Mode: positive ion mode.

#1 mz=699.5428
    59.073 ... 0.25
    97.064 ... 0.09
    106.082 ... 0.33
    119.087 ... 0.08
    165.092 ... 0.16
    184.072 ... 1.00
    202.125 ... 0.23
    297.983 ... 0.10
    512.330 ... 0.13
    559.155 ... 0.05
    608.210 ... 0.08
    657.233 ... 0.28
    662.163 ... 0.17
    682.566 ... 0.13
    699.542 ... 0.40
Lipid: SM 34:3;O2 (C39H75N2O6P, [M+H]+). RT = 557 s.
Peak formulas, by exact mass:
  97.064: C6H9O+
  699.542: precursor

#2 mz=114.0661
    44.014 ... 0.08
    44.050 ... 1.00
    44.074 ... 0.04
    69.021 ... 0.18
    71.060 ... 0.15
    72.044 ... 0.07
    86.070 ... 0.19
C4H8N3O+; most likely C4H7N3O as [M+H]+. No structure assigned. RT = 383 s.
Peak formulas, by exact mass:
  44.014: CH2NO+ (loss of C3H6N2)
  44.050: C2H6N+ (loss of C2H2N2O)
  71.060: C3H7N2+ (loss of HNCO)
  72.044: C3H6NO+ (loss of CH2N2)
Structure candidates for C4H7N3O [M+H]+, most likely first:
  Creatinine, Cn1cc(O)nc1N, p=46%
  5-methyl-1,3-oxazole-2,4-diamine, Cc1oc(N)nc1N, p=4%
  none of these, p=50%

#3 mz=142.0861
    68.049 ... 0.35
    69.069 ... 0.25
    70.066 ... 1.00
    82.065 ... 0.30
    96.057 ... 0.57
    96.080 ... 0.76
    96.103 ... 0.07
Composition C7H12NO2+; not identified further. RT = 1450 s.
Peak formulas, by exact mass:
  68.049: C4H6N+ (loss of C3H6O2)
  69.069: C5H9+ (loss of C2H3NO2)
  70.066: C4H8N+ (loss of C3H4O2)
  82.065: C5H8N+ (loss of C2H4O2)
  96.080: C6H10N+ (loss of CH2O2)

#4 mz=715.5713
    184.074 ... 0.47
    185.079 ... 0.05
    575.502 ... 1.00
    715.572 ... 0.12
Unassigned. RT = 444 s

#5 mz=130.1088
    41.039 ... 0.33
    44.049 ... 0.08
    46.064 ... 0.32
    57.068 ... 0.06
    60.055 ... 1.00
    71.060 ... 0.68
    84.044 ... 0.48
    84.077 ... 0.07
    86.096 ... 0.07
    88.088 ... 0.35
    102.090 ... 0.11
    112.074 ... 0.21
C4H12N5+; most likely C4H11N5 as [M+H]+. No structure assigned. RT = 399 s.
Peak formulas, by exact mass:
  44.049: C2H6N+ (loss of C2H6N4)
  46.064: C2H8N+ (loss of C2H4N4)
  71.060: C3H7N2+ (loss of CH5N3)

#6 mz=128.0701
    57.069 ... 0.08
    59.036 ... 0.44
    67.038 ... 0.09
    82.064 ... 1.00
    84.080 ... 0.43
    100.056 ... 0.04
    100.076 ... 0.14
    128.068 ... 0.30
Composition C6H10NO2+; not identified further. RT = 847 s.
Peak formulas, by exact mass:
  57.069: C4H9+ (loss of C2HNO2)
  82.064: C5H8N+ (loss of CH2O2)
  84.080: C5H10N+ (loss of CO2)
  100.076: C5H10NO+ (loss of CO)

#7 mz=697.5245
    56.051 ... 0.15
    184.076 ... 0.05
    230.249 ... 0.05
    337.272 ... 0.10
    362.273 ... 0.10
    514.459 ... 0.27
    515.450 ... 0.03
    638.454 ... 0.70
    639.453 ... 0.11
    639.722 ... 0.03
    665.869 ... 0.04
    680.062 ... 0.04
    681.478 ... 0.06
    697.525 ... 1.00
C37H75N2NaO6P+; most likely C37H75N2O6P as [M+Na]+. No structure assigned. RT = 448 s.
Peak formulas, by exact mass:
  56.051: C3H6N+
  230.249: C14H32NO+
  638.454: C34H66NNaO6P+ (loss of C3H9N)
  697.525: precursor

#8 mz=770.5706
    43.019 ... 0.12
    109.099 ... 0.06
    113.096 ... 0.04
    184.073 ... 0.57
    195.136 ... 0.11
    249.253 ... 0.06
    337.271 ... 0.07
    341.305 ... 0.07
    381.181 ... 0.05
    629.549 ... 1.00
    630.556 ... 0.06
Composition C43H81NO8P+; not identified further. Class: Glycerophospholipids. RT = 437 s.
Peak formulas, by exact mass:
  43.019: C2H3O+
  113.096: C7H13O+
  337.271: C21H37O3+
  341.305: C21H41O3+
  381.181: C20H30O5P+
  629.549: C41H73O4+
  630.556: C37H77NO4P+

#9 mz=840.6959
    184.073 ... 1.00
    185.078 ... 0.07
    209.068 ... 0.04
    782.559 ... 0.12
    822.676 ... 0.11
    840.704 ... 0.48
Composition C48H95N3O6P+; not identified further. Another ion of the same compound would help confirm this. RT = 577 s.
Peak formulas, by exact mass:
  209.068: C6H14N2O4P+
  840.704: precursor

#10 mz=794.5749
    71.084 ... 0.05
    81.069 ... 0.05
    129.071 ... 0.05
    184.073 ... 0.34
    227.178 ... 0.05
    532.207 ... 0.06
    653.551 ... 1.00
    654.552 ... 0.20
Composition C45H81NO8P+; not identified further. RT = 396 s.
Peak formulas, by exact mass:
  81.069: C6H9+
  129.071: C10H9+
  227.178: C17H23+
  653.551: C43H73O4+

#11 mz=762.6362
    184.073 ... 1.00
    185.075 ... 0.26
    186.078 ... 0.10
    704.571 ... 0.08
ether phosphatidylcholine; PC O-35:0; C43H88NO7P; [M+H]+. RT = 555 s

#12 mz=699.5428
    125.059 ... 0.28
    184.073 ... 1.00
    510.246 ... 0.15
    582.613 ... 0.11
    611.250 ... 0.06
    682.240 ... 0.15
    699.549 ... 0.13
sphingomyelin; SM 34:3;O2; C39H75N2O6P; [M+H]+. RT = 524 s.
Peak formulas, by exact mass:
  125.059: C7H9O2+
  699.549: precursor

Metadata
Organism: Homo sapiens
Mass spectrometer: 6545 Q-TOF LC/MS
This injection: dose: 10 uL injection
Title: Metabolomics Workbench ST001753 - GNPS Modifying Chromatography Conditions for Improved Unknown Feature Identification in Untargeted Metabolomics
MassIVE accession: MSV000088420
